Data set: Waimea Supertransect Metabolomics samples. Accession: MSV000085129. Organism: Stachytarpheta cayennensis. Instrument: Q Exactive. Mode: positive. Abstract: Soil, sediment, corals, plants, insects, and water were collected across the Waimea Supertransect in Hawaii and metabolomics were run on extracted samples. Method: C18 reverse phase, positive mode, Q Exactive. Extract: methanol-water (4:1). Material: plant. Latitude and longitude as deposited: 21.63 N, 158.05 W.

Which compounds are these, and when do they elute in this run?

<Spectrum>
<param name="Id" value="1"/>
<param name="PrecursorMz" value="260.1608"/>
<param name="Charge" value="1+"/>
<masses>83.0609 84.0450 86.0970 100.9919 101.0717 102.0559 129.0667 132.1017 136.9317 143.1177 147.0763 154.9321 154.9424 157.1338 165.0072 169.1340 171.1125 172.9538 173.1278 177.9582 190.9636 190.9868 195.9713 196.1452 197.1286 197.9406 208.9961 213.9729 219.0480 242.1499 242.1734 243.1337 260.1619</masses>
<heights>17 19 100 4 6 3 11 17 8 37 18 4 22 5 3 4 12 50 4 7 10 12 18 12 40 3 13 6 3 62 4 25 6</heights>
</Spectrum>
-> C11H22N3O4+; most likely C11H21N3O4 as [M+H]+. No structure assigned. Likely class: Carboxylic acids and derivatives. RT = 1.0 min.
Peak formulas, by exact mass: m/z 83.0609 C4H7N2+; m/z 84.0450 C4H6NO+; m/z 86.0970 C5H12N+; m/z 101.0717 C4H9N2O+; m/z 129.0667 C5H9N2O2+; m/z 132.1017 C6H14NO2+; m/z 143.1177 C7H15N2O+; m/z 147.0763 C5H11N2O3+; m/z 157.1338 C8H17N2O+; m/z 171.1125 C8H15N2O2+; m/z 196.1452 C10H18N3O+; m/z 197.1286 C10H17N2O2+; m/z 242.1499 C11H20N3O3+; m/z 243.1337 C11H19N2O4+; m/z 260.1619 precursor
Candidates for C11H21N3O4 [M+H]+, with the chance of each: 10% Gln-Ile, CCC(C)C(NC(=O)C(N)CCC(N)=O)C(=O)O; 6% Gln-Leu, CC(C)CC(NC(=O)C(N)CCC(N)=O)C(=O)O; 84% other

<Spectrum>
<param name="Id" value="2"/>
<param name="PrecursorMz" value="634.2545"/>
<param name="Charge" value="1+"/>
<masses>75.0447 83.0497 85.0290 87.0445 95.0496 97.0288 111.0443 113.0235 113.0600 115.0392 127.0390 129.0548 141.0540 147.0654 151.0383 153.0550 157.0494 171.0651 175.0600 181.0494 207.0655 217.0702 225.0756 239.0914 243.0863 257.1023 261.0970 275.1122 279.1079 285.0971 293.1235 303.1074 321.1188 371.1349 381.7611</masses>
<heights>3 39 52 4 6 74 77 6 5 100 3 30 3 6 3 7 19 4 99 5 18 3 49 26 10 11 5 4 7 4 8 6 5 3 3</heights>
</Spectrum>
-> C24H44NO18+; most likely C24H40O18 as [M+NH4]+. No structure assigned. Likely class: Organooxygen compounds. RT = 2.4 min.
Peak formulas, by exact mass: m/z 83.0497 C5H7O+; m/z 85.0290 C4H5O2+; m/z 87.0445 C4H7O2+; m/z 95.0496 C6H7O+; m/z 97.0288 C5H5O2+; m/z 111.0443 C6H7O2+; m/z 113.0235 C5H5O3+; m/z 113.0600 C6H9O2+; m/z 115.0392 C5H7O3+; m/z 129.0548 C6H9O3+; m/z 147.0654 C6H11O4+; m/z 153.0550 C8H9O3+; m/z 157.0494 C7H9O4+; m/z 171.0651 C8H11O4+; m/z 175.0600 C7H11O5+; m/z 181.0494 C9H9O4+; m/z 207.0655 C11H11O4+; m/z 225.0756 C11H13O5+; m/z 239.0914 C12H15O5+; m/z 243.0863 C11H15O6+; m/z 257.1023 C12H17O6+; m/z 261.0970 C11H17O7+; m/z 279.1079 C11H19O8+; m/z 285.0971 C13H17O7+; m/z 293.1235 C12H21O8+; m/z 303.1074 C13H19O8+; m/z 321.1188 C13H21O9+

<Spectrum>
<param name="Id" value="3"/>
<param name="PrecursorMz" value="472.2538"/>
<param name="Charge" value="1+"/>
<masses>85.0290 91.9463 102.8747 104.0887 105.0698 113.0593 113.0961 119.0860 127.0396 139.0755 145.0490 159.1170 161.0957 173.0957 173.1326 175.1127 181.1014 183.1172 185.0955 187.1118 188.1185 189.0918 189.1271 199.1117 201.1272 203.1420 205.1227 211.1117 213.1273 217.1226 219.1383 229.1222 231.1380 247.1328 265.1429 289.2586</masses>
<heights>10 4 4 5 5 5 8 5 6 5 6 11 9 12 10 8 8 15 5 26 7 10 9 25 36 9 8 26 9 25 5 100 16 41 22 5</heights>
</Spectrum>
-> C23H38NO9+; most likely C23H34O9 as [M+NH4]+. No structure assigned. Likely class: Prenol lipids. RT = 2.7 min.
Peak formulas, by exact mass: m/z 85.0290 C4H5O2+; m/z 105.0698 C8H9+; m/z 113.0593 C6H9O2+; m/z 113.0961 C7H13O+; m/z 119.0860 C9H11+; m/z 127.0396 C6H7O3+; m/z 139.0755 C8H11O2+; m/z 145.0490 C6H9O4+; m/z 159.1170 C12H15+; m/z 161.0957 C11H13O+; m/z 173.0957 C12H13O+; m/z 173.1326 C13H17+; m/z 175.1127 C12H15O+; m/z 181.1014 C14H13+; m/z 183.1172 C14H15+; m/z 185.0955 C13H13O+; m/z 187.1118 C13H15O+; m/z 189.0918 C12H13O2+; m/z 189.1271 C13H17O+; m/z 199.1117 C14H15O+; m/z 201.1272 C14H17O+; m/z 205.1227 C13H17O2+; m/z 211.1117 C15H15O+; m/z 213.1273 C15H17O+; m/z 217.1226 C14H17O2+; m/z 219.1383 C14H19O2+; m/z 229.1222 C15H17O2+; m/z 231.1380 C15H19O2+; m/z 247.1328 C15H19O3+; m/z 265.1429 C15H21O4+

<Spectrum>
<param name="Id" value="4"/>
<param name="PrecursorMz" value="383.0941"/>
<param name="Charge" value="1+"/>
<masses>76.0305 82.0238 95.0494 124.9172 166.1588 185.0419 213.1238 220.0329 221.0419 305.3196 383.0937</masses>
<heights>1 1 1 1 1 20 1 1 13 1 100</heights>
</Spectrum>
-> C15H20NaO10+; most likely C15H20O10 as [M+Na]+. No structure assigned. RT = 2.4 min.
Peak formulas, by exact mass: m/z 185.0419 C6H10NaO5+; m/z 221.0419 C9H10NaO5+; m/z 383.0937 precursor
Candidates for C15H20O10 [M+Na]+, with the chance of each: 14% Glucosyringic acid, COc1cc(C(=O)O)cc(OC)c1OC1OC(CO)C(O)C(O)C1O; 8% Benzoic acid + 1O, 2MeO, O-Hex, COc1cc(C(=O)OC2OC(CO)C(O)C(O)C2O)cc(OC)c1O; 3% COc1cc(C(=O)OC2OC(CO)C(O)C(O)C2O)cc(O)c1OC; 75% other

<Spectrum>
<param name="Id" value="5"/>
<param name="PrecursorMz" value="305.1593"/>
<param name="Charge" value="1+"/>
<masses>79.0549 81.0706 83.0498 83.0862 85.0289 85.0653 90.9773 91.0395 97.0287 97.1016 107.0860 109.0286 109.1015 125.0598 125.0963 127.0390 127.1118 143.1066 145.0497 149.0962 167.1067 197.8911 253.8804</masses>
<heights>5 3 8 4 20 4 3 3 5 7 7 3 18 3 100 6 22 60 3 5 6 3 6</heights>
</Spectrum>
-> Ion formula C14H25O7+; adduct and structure open. RT = 2.3 min.
Peak formulas, by exact mass: m/z 79.0549 C6H7+; m/z 83.0498 C5H7O+; m/z 83.0862 C6H11+; m/z 85.0289 C4H5O2+; m/z 97.0287 C5H5O2+; m/z 97.1016 C7H13+; m/z 107.0860 C8H11+; m/z 109.1015 C8H13+; m/z 125.0963 C8H13O+; m/z 127.0390 C6H7O3+; m/z 127.1118 C8H15O+; m/z 143.1066 C8H15O2+; m/z 149.0962 C10H13O+; m/z 167.1067 C10H15O2+

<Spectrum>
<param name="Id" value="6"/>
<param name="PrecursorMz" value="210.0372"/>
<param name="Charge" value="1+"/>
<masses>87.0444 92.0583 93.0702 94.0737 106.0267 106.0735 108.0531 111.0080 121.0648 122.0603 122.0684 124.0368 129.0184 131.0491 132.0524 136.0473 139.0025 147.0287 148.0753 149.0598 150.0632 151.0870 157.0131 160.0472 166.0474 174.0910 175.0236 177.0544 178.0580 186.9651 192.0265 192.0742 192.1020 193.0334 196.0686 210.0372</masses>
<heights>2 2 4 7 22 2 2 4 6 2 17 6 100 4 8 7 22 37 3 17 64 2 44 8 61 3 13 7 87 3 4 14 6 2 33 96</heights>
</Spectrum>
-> Ion formula C7H9NNaO5+; adduct and structure open. Likely class: Carboxylic acids and derivatives. Another ion of the same compound would help confirm this. RT = 0.9 min.
Peak formulas, by exact mass: m/z 106.0267 C4H5NNaO+; m/z 124.0368 C4H7NNaO2+; m/z 129.0184 C5H5O4+; m/z 147.0287 C5H7O5+; m/z 157.0131 C6H5O5+; m/z 166.0474 C6H9NNaO3+; m/z 210.0372 precursor

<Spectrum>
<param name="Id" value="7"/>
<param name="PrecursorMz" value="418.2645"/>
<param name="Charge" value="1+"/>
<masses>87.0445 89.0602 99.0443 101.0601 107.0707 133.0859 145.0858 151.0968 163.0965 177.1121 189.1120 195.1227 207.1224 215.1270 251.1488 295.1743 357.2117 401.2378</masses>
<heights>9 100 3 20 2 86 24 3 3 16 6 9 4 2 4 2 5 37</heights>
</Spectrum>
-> C17H40NO10+; most likely C17H36O10 as [M+NH4]+. No structure assigned. Likely class: Glycerolipids. RT = 2.9 min.
Peak formulas, by exact mass: m/z 87.0445 C4H7O2+; m/z 89.0602 C4H9O2+; m/z 101.0601 C5H9O2+; m/z 133.0859 C6H13O3+; m/z 145.0858 C7H13O3+; m/z 177.1121 C8H17O4+; m/z 189.1120 C9H17O4+; m/z 195.1227 C8H19O5+; m/z 207.1224 C9H19O5+; m/z 357.2117 C15H33O9+; m/z 401.2378 C17H37O10+
Candidates for C17H36O10 [M+NH4]+, with the chance of each: 8% OCCOCCOCCOCCOCCOCC(O)COCCOCCO (in silico); 7% OCCOCCOCCOCCOCC(O)COCCOCCOCCO (in silico); 85% other

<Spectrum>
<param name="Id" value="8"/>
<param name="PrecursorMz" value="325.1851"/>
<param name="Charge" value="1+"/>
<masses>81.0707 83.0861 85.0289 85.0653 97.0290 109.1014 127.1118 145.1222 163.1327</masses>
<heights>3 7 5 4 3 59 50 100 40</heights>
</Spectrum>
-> C14H29O8+; most likely C14H28O8 as [M+H]+. No structure assigned. Likely class: Fatty Acyls. RT = 2.0 min.
Peak formulas, by exact mass: m/z 83.0861 C6H11+; m/z 85.0289 C4H5O2+; m/z 85.0653 C5H9O+; m/z 109.1014 C8H13+; m/z 127.1118 C8H15O+; m/z 145.1222 C8H17O2+; m/z 163.1327 C8H19O3+

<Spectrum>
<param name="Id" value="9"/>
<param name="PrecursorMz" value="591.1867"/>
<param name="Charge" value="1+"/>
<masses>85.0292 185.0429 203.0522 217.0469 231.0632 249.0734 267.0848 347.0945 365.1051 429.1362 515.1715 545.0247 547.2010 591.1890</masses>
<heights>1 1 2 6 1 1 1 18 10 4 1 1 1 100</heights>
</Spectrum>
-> C23H36NaO16+; most likely C23H36O16 as [M+Na]+. No structure assigned. RT = 2.8 min.
Peak formulas, by exact mass: m/z 85.0292 C4H5O2+; m/z 185.0429 C6H10NaO5+; m/z 203.0522 C6H12NaO6+; m/z 217.0469 C10H10NaO4+; m/z 231.0632 C11H12NaO4+; m/z 249.0734 C11H14NaO5+; m/z 267.0848 C11H16NaO6+; m/z 347.0945 C12H20NaO10+; m/z 365.1051 C12H22NaO11+; m/z 429.1362 C17H26NaO11+; m/z 591.1890 precursor

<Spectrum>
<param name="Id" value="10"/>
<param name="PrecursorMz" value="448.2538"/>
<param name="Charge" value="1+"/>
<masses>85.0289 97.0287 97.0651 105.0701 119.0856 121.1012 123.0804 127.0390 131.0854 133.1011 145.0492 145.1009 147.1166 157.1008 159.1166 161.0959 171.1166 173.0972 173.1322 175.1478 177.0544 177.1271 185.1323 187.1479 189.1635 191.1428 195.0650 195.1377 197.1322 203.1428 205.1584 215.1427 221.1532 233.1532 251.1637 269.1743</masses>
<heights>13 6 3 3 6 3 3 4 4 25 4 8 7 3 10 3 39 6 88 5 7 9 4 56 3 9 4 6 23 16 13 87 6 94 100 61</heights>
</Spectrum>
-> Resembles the [M+NH4]+ spectrum of Atractyloside A (CC(C)(OC1OC(CO)C(O)C(O)C1O)C1CCC(O)(CO)C2CC(=O)C(C)(O)C2C1, m/z 466.2647); the precursor differs by -H2O. That gives C21H38NO9+. The scaffold is a hypothesis. RT = 2.9 min.
Peak formulas, by exact mass: m/z 85.0289 C4H5O2+; m/z 97.0651 C6H9O+; m/z 105.0701 C8H9+; m/z 119.0856 C9H11+; m/z 121.1012 C9H13+; m/z 123.0804 C8H11O+; m/z 131.0854 C10H11+; m/z 133.1011 C10H13+; m/z 145.1009 C11H13+; m/z 147.1166 C11H15+; m/z 159.1166 C12H15+; m/z 161.0959 C11H13O+; m/z 173.0972 C12H13O+; m/z 173.1322 C13H17+; m/z 185.1323 C14H17+; m/z 187.1479 C14H19+; m/z 191.1428 C13H19O+; m/z 197.1322 C15H17+; m/z 203.1428 C14H19O+; m/z 205.1584 C14H21O+; m/z 215.1427 C15H19O+; m/z 233.1532 C15H21O2+; m/z 251.1637 C15H23O3+; m/z 269.1743 C15H25O4+

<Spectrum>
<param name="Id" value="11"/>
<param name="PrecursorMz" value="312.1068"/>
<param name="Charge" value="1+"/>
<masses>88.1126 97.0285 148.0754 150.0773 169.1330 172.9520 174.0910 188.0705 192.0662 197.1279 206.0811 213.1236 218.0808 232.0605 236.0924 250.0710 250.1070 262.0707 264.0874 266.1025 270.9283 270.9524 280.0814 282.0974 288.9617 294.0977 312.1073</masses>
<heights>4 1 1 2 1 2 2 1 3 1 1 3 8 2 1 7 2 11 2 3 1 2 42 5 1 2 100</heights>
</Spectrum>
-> Best ion formula, uncertain: C14H18NO7+. RT = 0.9 min.
Peak formulas, by exact mass: m/z 174.0910 C11H12NO+; m/z 192.0662 C10H10NO3+; m/z 218.0808 C12H12NO3+; m/z 232.0605 C12H10NO4+; m/z 250.0710 C12H12NO5+; m/z 250.1070 C13H16NO4+; m/z 262.0707 C13H12NO5+; m/z 264.0874 C13H14NO5+; m/z 266.1025 C13H16NO5+; m/z 280.0814 C13H14NO6+; m/z 282.0974 C13H16NO6+; m/z 294.0977 C14H16NO6+; m/z 312.1073 precursor

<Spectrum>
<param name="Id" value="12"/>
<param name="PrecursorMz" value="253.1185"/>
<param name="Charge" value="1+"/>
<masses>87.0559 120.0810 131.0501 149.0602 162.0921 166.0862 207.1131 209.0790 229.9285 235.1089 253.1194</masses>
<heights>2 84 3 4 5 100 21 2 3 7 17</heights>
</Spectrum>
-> [M+H]+ of C12H16N2O4. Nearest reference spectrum Ser-phe, NC(CO)C(=O)NC(Cc1ccccc1)C(=O)O; the fit is partial, so an isomer is as likely. Compound class: Organic acids and derivatives / Carboxylic acids and derivatives. RT = 1.5 min.
Peak formulas, by exact mass: m/z 87.0559 C3H7N2O+; m/z 120.0810 C8H10N+; m/z 131.0501 C9H7O+; m/z 149.0602 C9H9O2+; m/z 162.0921 C10H12NO+; m/z 166.0862 C9H12NO2+; m/z 207.1131 C11H15N2O2+; m/z 235.1089 C12H15N2O3+; m/z 253.1194 precursor

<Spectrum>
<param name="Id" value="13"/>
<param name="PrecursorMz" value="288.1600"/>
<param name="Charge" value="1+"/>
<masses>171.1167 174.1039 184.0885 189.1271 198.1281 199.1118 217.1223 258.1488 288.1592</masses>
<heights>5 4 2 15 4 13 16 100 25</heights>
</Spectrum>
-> Ion formula C17H22NO3+; adduct and structure open. RT = 2.7 min.
Peak formulas, by exact mass: m/z 171.1167 C13H15+; m/z 189.1271 C13H17O+; m/z 198.1281 C14H16N+; m/z 199.1118 C14H15O+; m/z 217.1223 C14H17O2+; m/z 258.1488 C16H20NO2+; m/z 288.1592 precursor

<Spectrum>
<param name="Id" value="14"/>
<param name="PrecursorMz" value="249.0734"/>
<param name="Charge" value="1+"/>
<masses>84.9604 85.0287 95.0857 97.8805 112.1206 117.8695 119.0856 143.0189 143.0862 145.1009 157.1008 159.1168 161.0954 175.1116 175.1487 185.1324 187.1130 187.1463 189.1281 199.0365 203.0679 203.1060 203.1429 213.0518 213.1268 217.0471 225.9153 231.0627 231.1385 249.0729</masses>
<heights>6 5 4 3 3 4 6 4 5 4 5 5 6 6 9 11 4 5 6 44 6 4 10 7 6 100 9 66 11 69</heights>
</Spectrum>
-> C11H14NaO5+; most likely C11H14O5 as [M+Na]+. No structure assigned. Likely class: Prenol lipids. Another ion of the same compound would help confirm this. RT = 2.4 min.
Peak formulas, by exact mass: m/z 85.0287 C4H5O2+; m/z 95.0857 C7H11+; m/z 119.0856 C9H11+; m/z 203.0679 C10H12NaO3+; m/z 217.0471 C10H10NaO4+; m/z 231.0627 C11H12NaO4+; m/z 249.0729 precursor

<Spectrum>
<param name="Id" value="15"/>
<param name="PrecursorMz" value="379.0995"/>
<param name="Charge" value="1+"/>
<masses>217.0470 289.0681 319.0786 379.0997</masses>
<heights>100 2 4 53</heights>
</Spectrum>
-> C16H20NaO9+; most likely C16H20O9 as [M+Na]+. No structure assigned. RT = 2.7 min.
Peak formulas, by exact mass: m/z 217.0470 C10H10NaO4+; m/z 319.0786 C14H16NaO7+; m/z 379.0997 precursor
Candidates for C16H20O9 [M+Na]+, with the chance of each: 13% Gentiopicroside, C=CC1C2=CCOC(=O)C2=COC1OC1OC(CO)C(O)C(O)C1O; 3% CCC(=O)c1ccc(O)c(C(=O)OCC2OC(O)C(O)C(O)C2O)c1; 3% HY-N2723, COc1cc(C=CC(=O)OCC2OC(O)C(O)C(O)C2O)ccc1O; 81% other

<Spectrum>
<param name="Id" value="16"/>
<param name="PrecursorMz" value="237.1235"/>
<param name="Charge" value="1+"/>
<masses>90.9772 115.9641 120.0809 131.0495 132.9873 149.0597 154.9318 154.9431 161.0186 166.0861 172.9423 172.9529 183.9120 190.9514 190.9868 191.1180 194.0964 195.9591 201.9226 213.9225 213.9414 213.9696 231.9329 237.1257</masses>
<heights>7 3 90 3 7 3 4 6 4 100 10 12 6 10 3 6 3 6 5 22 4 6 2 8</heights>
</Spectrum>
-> C12H17N2O3+; most likely C12H16N2O3 as [M+H]+. No structure assigned. Likely class: Carboxylic acids and derivatives. RT = 1.7 min.
Peak formulas, by exact mass: m/z 120.0809 C8H10N+; m/z 166.0861 C9H12NO2+; m/z 191.1180 C11H15N2O+; m/z 237.1257 precursor
Candidates for C12H16N2O3 [M+H]+, with the chance of each: 32% Ala-phe, CC(N)C(=O)NC(Cc1ccccc1)C(=O)O; 4% beta-Ala-Phe, NCCC(=O)NC(Cc1ccccc1)C(=O)O; 64% other

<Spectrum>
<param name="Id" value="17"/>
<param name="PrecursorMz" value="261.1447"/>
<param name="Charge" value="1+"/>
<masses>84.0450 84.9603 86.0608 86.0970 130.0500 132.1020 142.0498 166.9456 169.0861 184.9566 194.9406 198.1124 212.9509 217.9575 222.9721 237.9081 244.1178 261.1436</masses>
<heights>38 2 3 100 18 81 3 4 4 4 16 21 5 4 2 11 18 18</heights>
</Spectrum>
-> Level 2: gamma-Glutamylleucine | C11H20N2O5 | [M+H]+ | C(CC(O)=NC(CC(C)C)C(=O)O)C(N)C(=O)O Isomers are not excluded. Class: Organic acids and derivatives > Carboxylic acids and derivatives. RT = 2.4 min.
Peak formulas, by exact mass: m/z 84.0450 C4H6NO+; m/z 86.0608 C4H8NO+; m/z 86.0970 C5H12N+; m/z 130.0500 C5H8NO3+; m/z 132.1020 C6H14NO2+; m/z 142.0498 C6H8NO3+; m/z 169.0861 C9H13O3+; m/z 198.1124 C10H16NO3+; m/z 244.1178 C11H18NO5+; m/z 261.1436 precursor
